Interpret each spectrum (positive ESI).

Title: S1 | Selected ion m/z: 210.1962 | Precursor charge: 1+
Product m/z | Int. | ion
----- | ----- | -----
68.8866 | 7 | 
70.0659 | 11 | C4H8N+
72.0814 | 12 | C4H10N+
96.0807 | 4 | 
97.0765 | 11 | C5H9N2+
98.0967 | 15 | C6H12N+
100.1124 | 12 | C6H14N+
111.0919 | 17 | C6H11N2+ loss of C6H13N
122.0966 | 5 | C8H12N+ loss of C4H12N2
125.1076 | 10 | C7H13N2+ loss of C5H11N
139.1228 | 100 | C8H15N2+ loss of C4H9N
167.1540 | 36 | C10H19N2+ loss of C2H5N
192.1030 | 5 | 
210.1960 | 16 | C12H24N3+ (precursor)
END
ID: Ion formula C12H24N3+; adduct and structure open. It comes off at 4.4 min. Collision energy 40.

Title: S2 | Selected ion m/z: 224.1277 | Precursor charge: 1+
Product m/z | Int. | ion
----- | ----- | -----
53.0396 | 4 | C4H5+
58.0660 | 14 | C3H8N+
60.0816 | 8 | C3H10N+
79.0548 | 19 | C6H7+
91.0547 | 14 | C7H7+
93.0703 | 59 | C7H9+
95.0493 | 1 | 
103.0543 | 2 | 
119.0493 | 7 | C8H7O+
121.0649 | 20 | C8H9O+
165.0544 | 36 | C9H9O3+ loss of C3H9N
224.1276 | 100 | C12H18NO3+ (precursor)
END
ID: Ion formula C12H18NO3+; adduct and structure open. It comes off at 4.8 min. Collision energy 40.
Structure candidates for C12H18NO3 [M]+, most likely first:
- tyrosine betaine, C[N+](C)(C)C(Cc1ccc(O)cc1)C(=O)O: 10%
- C[N+](C)(C)CC(OC(=O)O)c1ccccc1 (in silico): 5%
- something else: 85%

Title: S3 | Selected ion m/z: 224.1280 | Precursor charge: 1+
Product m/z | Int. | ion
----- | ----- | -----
53.0395 | 5 | C4H5+
58.0660 | 14 | C3H8N+
60.0816 | 8 | C3H10N+
79.0548 | 22 | C6H7+
91.0546 | 15 | C7H7+
93.0703 | 67 | C7H9+
95.0495 | 2 | 
103.0544 | 3 | 
119.0492 | 7 | C8H7O+
121.0648 | 23 | C8H9O+
165.0544 | 37 | C9H9O3+ loss of C3H9N
224.1276 | 100 | C12H18NO3+ (precursor)
END
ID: Ion formula C12H18NO3+; adduct and structure open. It comes off at 4.6 min. Collision energy 40.
Structure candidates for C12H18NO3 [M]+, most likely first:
- tyrosine betaine, C[N+](C)(C)C(Cc1ccc(O)cc1)C(=O)O: 10%
- C[N+](C)(C)CC(OC(=O)O)c1ccccc1 (in silico): 5%
- something else: 85%

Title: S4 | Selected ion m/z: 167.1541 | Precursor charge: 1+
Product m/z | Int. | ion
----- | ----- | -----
70.0658 | 2 | C4H8N+ loss of C6H11N
84.9602 | 4 | 
98.0606 | 1 | 
98.0967 | 2 | C6H12N+ loss of C4H7N
111.0921 | 1 | C6H11N2+ loss of C4H8
122.0964 | 1 | C8H12N+ loss of C2H7N
123.0917 | 1 | C7H11N2+ loss of C3H8
124.1120 | 1 | C8H14N+ loss of C2H5N
125.0709 | 4 | 
125.1073 | 9 | C7H13N2+ loss of C3H6
126.1277 | 3 | C8H16N+ loss of C2H3N
138.1152 | 3 | 
139.1227 | 7 | C8H15N2+ loss of C2H4
167.1540 | 100 | C10H19N2+ (precursor)
END
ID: Ion formula C10H19N2+; adduct and structure open. It comes off at 4.8 min. Collision energy 40.

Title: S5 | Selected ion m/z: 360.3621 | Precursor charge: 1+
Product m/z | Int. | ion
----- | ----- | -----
58.0660 | 26 | C3H8N+
91.0547 | 59 | C7H7+
117.0699 | 4 | C9H9+
119.0856 | 72 | C9H11+
240.2677 | 6 | 
268.2993 | 12 | C18H38N+ loss of C7H8
360.3617 | 100 | C25H46N+ (precursor)
END
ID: Ion formula C25H46N+; adduct and structure open. Class: Benzene and substituted derivatives. It comes off at 4.5 min. Collision energy 40.

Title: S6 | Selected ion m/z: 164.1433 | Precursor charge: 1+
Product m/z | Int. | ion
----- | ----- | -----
76.0390 | 1 | 
102.0914 | 1 | 
106.0370 | 2 | 
119.0854 | 2 | C9H11+ loss of C2H7N
121.0885 | 2 | C8H11N+•
122.0962 | 1 | C8H12N+ loss of C3H6
135.1046 | 5 | C9H13N+•
146.0956 | 1 | 
148.1115 | 1 | C10H14N+ loss of CH4
149.1198 | 8 | C10H15N+•
164.1431 | 100 | C11H18N+ (precursor)
END
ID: Ion C11H18N+, likely [M+H]+ of C11H17N; structure open. It comes off at 4.3 min. Collision energy 40.

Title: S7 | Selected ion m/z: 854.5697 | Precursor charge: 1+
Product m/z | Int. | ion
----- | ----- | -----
60.0816 | 5 | C3H10N+
71.0736 | 4 | 
86.0970 | 30 | C5H12N+
98.9845 | 4 | H4O4P+
124.9998 | 20 | C2H6O4P+
184.0730 | 100 | C5H15NO4P+
END
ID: Level 3: PC 42:10 | C50H80NO8P | [M+H]+. It comes off at 4.8 min. Collision energy 40.

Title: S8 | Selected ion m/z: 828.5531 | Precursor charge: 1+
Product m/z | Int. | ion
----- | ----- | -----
60.0816 | 5 | C3H10N+
71.0736 | 5 | 
86.0969 | 30 | C5H12N+
98.9845 | 4 | H4O4P+
104.1070 | 2 | 
124.9998 | 20 | C2H6O4P+
184.0730 | 100 | C5H15NO4P+
END
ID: Fragments are those of a phosphatidylcholine. Mass fits PC 40:9, C48H78NO8P, as [M+H]+. It comes off at 4.4 min. Collision energy 40.

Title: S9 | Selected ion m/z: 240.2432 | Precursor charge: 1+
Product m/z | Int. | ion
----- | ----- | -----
55.0550 | 10 | C4H7+
58.0660 | 41 | C3H8N+
70.0659 | 22 | C4H8N+
72.0815 | 19 | C4H10N+
96.0813 | 27 | C6H10N+
98.0968 | 29 | C6H12N+
100.1124 | 59 | C6H14N+
113.1077 | 17 | C6H13N2+
124.1122 | 12 | C8H14N+
126.1277 | 66 | C8H16N+
141.1386 | 29 | C8H17N2+ loss of C6H13N
167.1541 | 44 | C10H19N2+ loss of C4H11N
169.1696 | 22 | C10H21N2+ loss of C4H9N
240.2428 | 100 | C14H30N3+ (precursor)
END
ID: Ion formula C14H30N3+; adduct and structure open. It comes off at 4.6 min. Collision energy 40.

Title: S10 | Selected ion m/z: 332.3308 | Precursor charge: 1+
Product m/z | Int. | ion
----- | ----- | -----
58.0660 | 24 | C3H8N+
91.0547 | 58 | C7H7+
117.0701 | 5 | C9H9+
119.0857 | 84 | C9H11+
212.2369 | 7 | C14H30N+
240.2681 | 13 | C16H34N+ loss of C7H8
332.3304 | 100 | C23H42N+ (precursor)
END
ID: Tentative composition C23H42N+. It comes off at 4.5 min. Collision energy 40.
Structure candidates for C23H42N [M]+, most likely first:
- dodecyl-[(4-ethylphenyl)methyl]-dimethylazanium, CCCCCCCCCCCC[N+](C)(C)Cc1ccc(CC)cc1: 27%
- Benzyl-dimethyl-tetradecylammonium, CCCCCCCCCCCCCC[N+](C)(C)Cc1ccccc1: 8%
- dodecyl-dimethyl-(1-phenylpropan-2-yl)azanium, CCCCCCCCCCCC[N+](C)(C)C(C)Cc1ccccc1: 6%
- something else: 59%

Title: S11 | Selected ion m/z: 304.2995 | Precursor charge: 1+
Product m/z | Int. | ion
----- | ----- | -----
58.0660 | 33 | C3H8N+
60.0815 | 4 | C3H10N+
91.0547 | 87 | C7H7+
119.0856 | 4 | C9H11+
212.2368 | 24 | C14H30N+ loss of C7H8
279.2949 | 3 | 
304.2991 | 100 | C21H38N+ (precursor)
END
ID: [M]+ of C21H38N: Benzododecinium, CCCCCCCCCCCC[N+](C)(C)Cc1ccccc1, or an isomer much like it. Class: Benzene and substituted derivatives. It comes off at 4.2 min. Collision energy 40.
Structure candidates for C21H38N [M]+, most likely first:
- Benzododecinium, CCCCCCCCCCCC[N+](C)(C)Cc1ccccc1: 97%
- something else: 3%

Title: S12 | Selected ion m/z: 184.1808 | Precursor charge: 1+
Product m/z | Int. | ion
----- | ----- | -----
58.0659 | 10 | C3H8N+
65.0482 | 9 | 
70.0658 | 14 | C4H8N+
72.0815 | 100 | C4H10N+
96.0812 | 79 | C6H10N+ loss of C4H12N2
98.0969 | 65 | C6H12N+ loss of C4H10N2
98.9841 | 12 | 
100.1120 | 10 | C6H14N+ loss of C4H8N2
101.9503 | 12 | 
113.1074 | 68 | C6H13N2+ loss of C4H9N
124.1124 | 11 | C8H14N+ loss of C2H8N2
126.1284 | 12 | C8H16N+ loss of C2H6N2
139.1229 | 70 | C8H15N2+ loss of C2H7N
184.1812 | 94 | C10H22N3+ (precursor)
END
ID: Ion formula C10H22N3+; adduct and structure open. It comes off at 4.2 min. Collision energy 40.
Structure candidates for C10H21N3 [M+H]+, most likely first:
- N'-(3,4,5,6-tetrahydro-2H-azepin-7-yl)butane-1,4-diamine, NCCCCNC1=NCCCCC1: 21%
- something else: 79%

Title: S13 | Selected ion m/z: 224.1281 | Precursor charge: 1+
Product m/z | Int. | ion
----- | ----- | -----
53.0394 | 5 | C4H5+
58.0660 | 15 | C3H8N+
60.0816 | 7 | C3H10N+
79.0548 | 20 | C6H7+
91.0546 | 19 | C7H7+
93.0703 | 65 | C7H9+
103.0544 | 3 | C8H7+
119.0491 | 8 | C8H7O+
121.0649 | 21 | C8H9O+
165.0544 | 32 | C9H9O3+ loss of C3H9N
224.1276 | 100 | C12H18NO3+ (precursor)
END
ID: Ion formula C12H18NO3+; adduct and structure open. It comes off at 4.3 min. Collision energy 40.
Structure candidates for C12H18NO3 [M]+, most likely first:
- tyrosine betaine, C[N+](C)(C)C(Cc1ccc(O)cc1)C(=O)O: 10%
- C[N+](C)(C)CC(OC(=O)O)c1ccccc1 (in silico): 5%
- something else: 85%

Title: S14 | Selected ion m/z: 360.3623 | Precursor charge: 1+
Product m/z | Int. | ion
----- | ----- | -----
58.0660 | 22 | C3H8N+
91.0547 | 60 | C7H7+
117.0700 | 5 | C9H9+
119.0856 | 72 | C9H11+
240.2681 | 6 | C16H34N+
268.2994 | 13 | C18H38N+ loss of C7H8
360.3616 | 100 | C25H46N+ (precursor)
END
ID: Ion formula C25H46N+; adduct and structure open. Class: Benzene and substituted derivatives. It comes off at 4.3 min. Collision energy 40.

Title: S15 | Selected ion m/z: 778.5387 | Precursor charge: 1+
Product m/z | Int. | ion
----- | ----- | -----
60.0816 | 6 | C3H10N+
71.0735 | 4 | 
86.0969 | 32 | C5H12N+
98.9844 | 5 | H4O4P+
124.9998 | 23 | C2H6O4P+
184.0730 | 100 | C5H15NO4P+
END
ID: Fragments are those of a phosphatidylcholine. Mass fits PC 36:6, C44H76NO8P, as [M+H]+. It comes off at 4.5 min. Collision energy 40.

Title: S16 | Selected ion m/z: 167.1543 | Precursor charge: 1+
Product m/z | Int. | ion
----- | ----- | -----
70.0658 | 2 | C4H8N+ loss of C6H11N
84.9602 | 4 | 
98.0603 | 1 | 
98.0969 | 2 | C6H12N+ loss of C4H7N
122.0963 | 2 | C8H12N+ loss of C2H7N
123.0915 | 1 | C7H11N2+ loss of C3H8
124.1123 | 1 | C8H14N+ loss of C2H5N
125.0710 | 4 | 
125.1073 | 9 | C7H13N2+ loss of C3H6
126.1278 | 3 | C8H16N+ loss of C2H3N
138.1152 | 3 | 
139.1228 | 8 | C8H15N2+ loss of C2H4
152.1304 | 1 | 
167.1540 | 100 | C10H19N2+ (precursor)
END
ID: Ion formula C10H19N2+; adduct and structure open. It comes off at 4.5 min. Collision energy 40.

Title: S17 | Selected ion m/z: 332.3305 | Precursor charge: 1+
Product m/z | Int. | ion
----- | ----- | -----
58.0660 | 23 | C3H8N+
91.0547 | 59 | C7H7+
117.0699 | 4 | C9H9+
119.0856 | 82 | C9H11+
212.2369 | 7 | C14H30N+
240.2680 | 12 | C16H34N+ loss of C7H8
332.3303 | 100 | C23H42N+ (precursor)
END
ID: Tentative composition C23H42N+. It comes off at 4.7 min. Collision energy 40.
Structure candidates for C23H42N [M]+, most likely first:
- dodecyl-[(4-ethylphenyl)methyl]-dimethylazanium, CCCCCCCCCCCC[N+](C)(C)Cc1ccc(CC)cc1: 27%
- Benzyl-dimethyl-tetradecylammonium, CCCCCCCCCCCCCC[N+](C)(C)Cc1ccccc1: 8%
- dodecyl-dimethyl-(1-phenylpropan-2-yl)azanium, CCCCCCCCCCCC[N+](C)(C)C(C)Cc1ccccc1: 6%
- something else: 59%

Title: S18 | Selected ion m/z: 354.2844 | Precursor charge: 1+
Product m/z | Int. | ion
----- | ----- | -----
57.0707 | 10 | C4H9+
58.0659 | 9 | 
59.0500 | 43 | C3H7O+
87.0446 | 13 | C4H7O2+
88.1127 | 7 | 
103.0757 | 100 | C5H11O2+
123.1164 | 8 | C9H15+
END
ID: Ion C17H40NO6+, likely [M+NH4]+ of C17H36O6; structure open. Class: Organooxygen compounds. It comes off at 4.4 min. Collision energy 40.
Structure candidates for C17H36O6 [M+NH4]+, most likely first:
- CCCCOCCOCCOCOCCOCCOCCCC: 28%
- something else: 72%

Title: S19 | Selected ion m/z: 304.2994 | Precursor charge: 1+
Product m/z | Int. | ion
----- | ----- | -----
58.0660 | 26 | C3H8N+
74.9862 | 2 | 
91.0547 | 98 | C7H7+
119.0852 | 5 | C9H11+
129.9196 | 2 | 
200.9367 | 2 | 
210.9408 | 2 | 
212.2368 | 24 | C14H30N+ loss of C7H8
304.2988 | 100 | C21H38N+ (precursor)
END
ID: [M]+ of C21H38N: Benzododecinium, CCCCCCCCCCCC[N+](C)(C)Cc1ccccc1, or an isomer much like it. Class: Benzene and substituted derivatives. It comes off at 4.7 min. Collision energy 40.
Structure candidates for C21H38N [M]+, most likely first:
- Benzododecinium, CCCCCCCCCCCC[N+](C)(C)Cc1ccccc1: 97%
- something else: 3%

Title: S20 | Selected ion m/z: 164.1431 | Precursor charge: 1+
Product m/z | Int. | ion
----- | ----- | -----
76.9568 | 1 | 
95.9737 | 1 | 
105.0342 | 1 | 
106.0365 | 1 | 
106.0652 | 1 | C7H8N+ loss of C4H10
119.0857 | 3 | C9H11+ loss of C2H7N
120.1020 | 1 | 
121.0889 | 2 | C8H11N+•
135.1040 | 5 | C9H13N+•
148.1119 | 2 | C10H14N+ loss of CH4
149.1197 | 10 | C10H15N+•
164.1431 | 100 | C11H18N+ (precursor)
END
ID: Ion C11H18N+, likely [M+H]+ of C11H17N; structure open. It comes off at 4.9 min. Collision energy 40.

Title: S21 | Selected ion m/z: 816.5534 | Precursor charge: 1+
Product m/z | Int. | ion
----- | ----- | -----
60.0815 | 5 | C3H10N+
71.0736 | 3 | 
86.0970 | 29 | C5H12N+
98.9848 | 3 | 
124.9999 | 20 | C2H6O4P+
184.0730 | 100 | C5H15NO4P+
816.5511 | 2 | C47H79NO8P+ (precursor)
END
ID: Formula only (level 4): ion C47H79NO8P+; adduct uncertain. It comes off at 4.8 min. Collision energy 40.

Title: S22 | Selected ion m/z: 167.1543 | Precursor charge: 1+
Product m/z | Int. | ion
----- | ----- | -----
70.0658 | 2 | C4H8N+ loss of C6H11N
84.9602 | 4 | 
98.0968 | 3 | C6H12N+ loss of C4H7N
111.0919 | 1 | C6H11N2+ loss of C4H8
122.0964 | 2 | C8H12N+ loss of C2H7N
123.0919 | 2 | C7H11N2+ loss of C3H8
124.1121 | 1 | C8H14N+ loss of C2H5N
125.0711 | 4 | 
125.1074 | 10 | C7H13N2+ loss of C3H6
126.1278 | 3 | C8H16N+ loss of C2H3N
138.1152 | 3 | 
139.1227 | 8 | C8H15N2+ loss of C2H4
152.1306 | 1 | 
167.1540 | 100 | C10H19N2+ (precursor)
END
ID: Ion formula C10H19N2+; adduct and structure open. It comes off at 4.2 min. Collision energy 40.

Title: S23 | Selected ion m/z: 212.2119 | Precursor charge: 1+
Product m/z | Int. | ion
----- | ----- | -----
58.0659 | 19 | C3H8N+
70.0658 | 30 | C4H8N+
72.0814 | 18 | C4H10N+
88.1127 | 12 | C5H14N+
89.1156 | 10 | 
96.0812 | 35 | C6H10N+
98.0967 | 58 | C6H12N+
100.1124 | 25 | C6H14N+
113.1078 | 9 | C6H13N2+ loss of C6H13N
124.1123 | 23 | C8H14N+ loss of C4H12N2
126.1278 | 41 | C8H16N+ loss of C4H10N2
141.1386 | 22 | C8H17N2+ loss of C4H9N
167.1541 | 47 | C10H19N2+ loss of C2H7N
212.2120 | 100 | C12H26N3+ (precursor)
END
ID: Ion formula C12H26N3+; adduct and structure open. Another ion of the same compound would help confirm this. It comes off at 4.7 min. Collision energy 40.

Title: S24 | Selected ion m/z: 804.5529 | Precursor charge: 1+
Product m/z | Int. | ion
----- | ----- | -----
60.0816 | 6 | C3H10N+
71.0736 | 4 | 
86.0969 | 29 | C5H12N+
98.9844 | 4 | 
104.1072 | 2 | 
124.9998 | 21 | C2H6O4P+
184.0729 | 100 | C5H15NO4P+
END
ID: [M+H]+ of PC 38:7, C46H78NO8P (rule-based lipid annotation). Only the total of carbons and double bonds is known. It comes off at 4.8 min. Collision energy 40.

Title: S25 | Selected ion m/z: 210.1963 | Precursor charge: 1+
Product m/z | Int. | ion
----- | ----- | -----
70.0658 | 12 | C4H8N+
72.0814 | 12 | C4H10N+
96.0811 | 6 | C6H10N+
97.0765 | 11 | C5H9N2+
98.0967 | 12 | C6H12N+
100.1125 | 14 | C6H14N+
111.0918 | 16 | C6H11N2+ loss of C6H13N
124.1118 | 4 | C8H14N+ loss of C4H10N2
125.1074 | 16 | C7H13N2+ loss of C5H11N
139.1228 | 100 | C8H15N2+ loss of C4H9N
153.1389 | 5 | C9H17N2+ loss of C3H7N
167.1542 | 35 | C10H19N2+ loss of C2H5N
192.1017 | 7 | 
210.1970 | 17 | C12H24N3+ (precursor)
END
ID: Ion formula C12H24N3+; adduct and structure open. It comes off at 4.7 min. Collision energy 40.

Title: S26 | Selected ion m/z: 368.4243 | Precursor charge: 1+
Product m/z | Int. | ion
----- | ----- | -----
57.0706 | 8 | C4H9+
58.0658 | 3 | C3H8N+
60.0814 | 10 | C3H10N+
78.9683 | 3 | 
86.9787 | 2 | 
200.2373 | 4 | C13H30N+
368.4240 | 100 | C25H54N+ (precursor)
END
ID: Ion formula C25H54N+; adduct and structure open. Class: Organonitrogen compounds. It comes off at 4.4 min. Collision energy 40.

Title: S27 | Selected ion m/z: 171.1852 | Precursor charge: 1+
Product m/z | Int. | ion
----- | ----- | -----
55.0551 | 5 | C4H7+
72.0450 | 8 | 
72.0814 | 9 | C4H10N+ loss of C6H13N
89.0714 | 7 | 
100.1124 | 100 | C6H14N+ loss of C4H9N
128.1433 | 4 | C8H18N+ loss of C2H5N
171.1855 | 3 | C10H23N2+ (precursor)
END
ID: Ion C10H23N2+, likely [M+H]+ of C10H22N2; structure open. It comes off at 4.9 min. Collision energy 40.

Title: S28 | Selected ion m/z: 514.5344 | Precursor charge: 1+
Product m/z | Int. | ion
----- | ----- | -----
58.0660 | 46 | C3H8N+
88.1125 | 10 | C5H14N+
91.0546 | 48 | C7H7+
102.1279 | 8 | C6H16N+
119.0858 | 6 | C9H11+
240.2677 | 23 | 
332.6711 | 4 | 
343.8181 | 5 | 
422.4704 | 36 | 
514.5327 | 100 | C36H68N+ (precursor)
END
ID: Ion C36H68N+, likely [M]+ of C36H68N; structure open. Class: Benzene and substituted derivatives. It comes off at 4.4 min. Collision energy 40.
Structure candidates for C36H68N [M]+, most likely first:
- benzyl-methyl-di(tetradecyl)azanium, CCCCCCCCCCCCCC[N+](C)(CCCCCCCCCCCCCC)Cc1ccccc1: 30%
- CCCCCCCCCCCCCCCCCCCCCCCCCCC[N+](C)(C)Cc1ccccc1 (in silico): 4%
- CCCCCCCCCCCCCCC[N+](C)(CCCCCCCCCCCCC)Cc1ccccc1 (in silico): 4%
- something else: 62%

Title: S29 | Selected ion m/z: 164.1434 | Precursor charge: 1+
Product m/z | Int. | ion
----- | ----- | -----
106.0368 | 2 | 
119.0853 | 2 | C9H11+ loss of C2H7N
135.1040 | 5 | C9H13N+•
149.1197 | 9 | C10H15N+•
164.1431 | 100 | C11H18N+ (precursor)
END
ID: Ion C11H18N+, likely [M+H]+ of C11H17N; structure open. It comes off at 4.6 min. Collision energy 40.

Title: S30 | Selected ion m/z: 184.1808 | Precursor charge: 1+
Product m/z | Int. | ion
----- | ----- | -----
70.0658 | 17 | C4H8N+
72.0814 | 100 | C4H10N+
86.0970 | 18 | C5H12N+ loss of C5H10N2
88.9373 | 10 | 
96.0811 | 79 | C6H10N+ loss of C4H12N2
97.0760 | 11 | C5H9N2+ loss of C5H13N
98.0968 | 96 | C6H12N+ loss of C4H10N2
98.9848 | 15 | 
100.1127 | 12 | C6H14N+ loss of C4H8N2
113.1076 | 86 | C6H13N2+ loss of C4H9N
122.0968 | 10 | 
126.1281 | 10 | C8H16N+ loss of C2H6N2
139.1227 | 61 | C8H15N2+ loss of C2H7N
184.1814 | 82 | C10H22N3+ (precursor)
END
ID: Ion formula C10H22N3+; adduct and structure open. It comes off at 4.6 min. Collision energy 40.
Structure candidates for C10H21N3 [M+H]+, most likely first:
- N'-(3,4,5,6-tetrahydro-2H-azepin-7-yl)butane-1,4-diamine, NCCCCNC1=NCCCCC1: 21%
- something else: 79%

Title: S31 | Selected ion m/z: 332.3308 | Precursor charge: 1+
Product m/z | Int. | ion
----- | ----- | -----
58.0660 | 22 | C3H8N+
91.0546 | 57 | C7H7+
117.0700 | 5 | C9H9+
119.0856 | 77 | C9H11+
212.2367 | 7 | C14H30N+
240.2679 | 13 | C16H34N+ loss of C7H8
332.3301 | 100 | C23H42N+ (precursor)
END
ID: Tentative composition C23H42N+. It comes off at 4.2 min. Collision energy 40.
Structure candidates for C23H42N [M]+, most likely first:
- dodecyl-[(4-ethylphenyl)methyl]-dimethylazanium, CCCCCCCCCCCC[N+](C)(C)Cc1ccc(CC)cc1: 27%
- Benzyl-dimethyl-tetradecylammonium, CCCCCCCCCCCCCC[N+](C)(C)Cc1ccccc1: 8%
- dodecyl-dimethyl-(1-phenylpropan-2-yl)azanium, CCCCCCCCCCCC[N+](C)(C)C(C)Cc1ccccc1: 6%
- something else: 59%

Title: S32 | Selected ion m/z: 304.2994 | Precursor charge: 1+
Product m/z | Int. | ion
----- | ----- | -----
58.0660 | 27 | C3H8N+
66.9187 | 2 | 
91.0547 | 89 | C7H7+
108.0124 | 2 | 
119.0855 | 3 | 
126.0903 | 2 | 
153.9371 | 2 | 
177.8438 | 2 | 
180.9483 | 3 | 
183.8497 | 2 | 
212.2368 | 21 | C14H30N+ loss of C7H8
304.2993 | 100 | C21H38N+ (precursor)
END
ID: [M]+ of C21H38N: Benzododecinium, CCCCCCCCCCCC[N+](C)(C)Cc1ccccc1, or an isomer much like it. Class: Benzene and substituted derivatives. It comes off at 4.5 min. Collision energy 40.
Structure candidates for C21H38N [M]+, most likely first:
- Benzododecinium, CCCCCCCCCCCC[N+](C)(C)Cc1ccccc1: 96%
- something else: 4%

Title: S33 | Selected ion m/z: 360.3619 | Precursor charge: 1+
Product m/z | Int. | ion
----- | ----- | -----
58.0660 | 24 | C3H8N+
65.0392 | 1 | 
91.0547 | 55 | C7H7+
117.0700 | 4 | C9H9+
119.0856 | 70 | C9H11+
240.2680 | 6 | C16H34N+
268.2993 | 12 | C18H38N+ loss of C7H8
360.3616 | 100 | C25H46N+ (precursor)
END
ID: Ion C25H46N+, likely [M]+ of C25H46N; structure open. Class: Benzene and substituted derivatives. It comes off at 4.8 min. Collision energy 40.
Structure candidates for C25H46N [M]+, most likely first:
- (4-ethylphenyl)methyl-dimethyl-tetradecylazanium, CCCCCCCCCCCCCC[N+](C)(C)Cc1ccc(CC)cc1: 49%
- Cetalkonium, CCCCCCCCCCCCCCCC[N+](C)(C)Cc1ccccc1: 13%
- something else: 38%

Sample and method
Organism: Mus musculus
Instrument: Thermo Q Exactive Plus Orbitrap
Study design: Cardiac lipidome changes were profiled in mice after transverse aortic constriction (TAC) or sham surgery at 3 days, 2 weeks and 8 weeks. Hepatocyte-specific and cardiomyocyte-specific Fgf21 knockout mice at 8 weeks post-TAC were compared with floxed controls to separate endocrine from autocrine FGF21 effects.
Method: positive ion mode, reversed phase C18
Time: 3 days post-surgery
Genotype: Fgf21 floxed control (wild type)
Material: heart
Treatment: transverse aortic constriction
Project: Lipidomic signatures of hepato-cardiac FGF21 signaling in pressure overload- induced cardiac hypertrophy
